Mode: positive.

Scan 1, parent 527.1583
strong (>30%): 365.1053 [C12H22NaO11+] 527.1594 [precursor]
medium (5-30%): 261.0305 366.1099 165.0541 [C9H9O3+] 347.0966 136.0768 182.0835 219.0172 203.0497 185.0403 279.0397 281.0712 399.0760 [C11H20NaO14+] 137.0800 200.0461 234.9890
weak (<5%): 303.0662 189.0107 221.0282 247.0101 301.0991
Assignment: Ion C18H32NaO16+, likely [M+Na]+ of C18H32O16; structure open. Class: Organooxygen compounds. Estimated probability 0.90. Eluted at 0.4 min.

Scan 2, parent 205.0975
strong (>30%): 118.0654 [C8H8N+ (*c1c[nH]c2ccccc12)] 146.0595 [C9H8NO+ (loss of C2H5NO)] 144.0801 [C10H10N+ (loss of CH3NO2)] 143.0724 [C10H9N+•]
medium (5-30%): 132.0818 [C9H10N+ (*Cc1c[nH]c2ccccc12)] 115.0550 [C9H7+ (loss of C2H6N2O2)] 130.0656 [C9H8N+ indolylmethyl (quinolinium)] 159.0916 [C10H11N2+ tryptophan immonium] 170.0606 [C11H8NO+ (loss of H2O + NH3)] 117.0662 [C4H9N2O2+ (loss of C7H4)] 142.0640 188.0721 145.0849 147.0620
weak (<5%): 119.0627 91.0534 144.0415 103.0525 133.0833 92.0574 155.0598
Assignment: C11H12N2O2, seen as [M+H]+. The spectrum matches Tryptophan, NC(Cc1c[nH]c2ccccc12)C(=O)O (MSI level 2). Class: Indoles and derivatives. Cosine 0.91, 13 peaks. Eluted at 1.5 min.

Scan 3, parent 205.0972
strong (>30%): 118.0651 [C8H8N+ (*c1c[nH]c2ccccc12)] 146.0605 [C9H8NO+ (loss of C2H5NO)] 143.0728 [C10H9N+•] 144.0802 [C10H10N+ (loss of CH3NO2)]
medium (5-30%): 142.0654 [C10H8N+ (loss of CH5NO2)] 132.0800 [C9H10N+ (*Cc1c[nH]c2ccccc12)] 170.0601 [C11H8NO+ (loss of H2O + NH3)] 115.0539 [C9H7+ (loss of C2H6N2O2)] 130.0653 [C9H8N+ indolylmethyl (quinolinium)] 159.0927 [C10H11N2+ tryptophan immonium] 117.0583 [C8H7N+•] 188.0713 [C11H10NO2+ (loss of NH3)] 119.0689 147.0626
weak (<5%): 91.0547 [C7H7+] 189.0736 171.0628 155.0622 116.0518 133.0843
Assignment: Tryptophan, C11H12N2O2, [M+H]+, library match (level 2). SMILES NC(Cc1c[nH]c2ccccc12)C(=O)O. Compound class: Organoheterocyclic compounds > Indoles and derivatives. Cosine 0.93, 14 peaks. Eluted at 1.6 min.

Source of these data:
Source given for the study: food metagenome
Mass spectrometer: maXis
Preparation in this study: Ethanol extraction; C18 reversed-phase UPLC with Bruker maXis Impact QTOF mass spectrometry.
Extract: ethanol
Material: food
Method: C18 RP-UPLC, Bruker maXis Impact QTOF
Project: ONR - Human Diet - QTOF
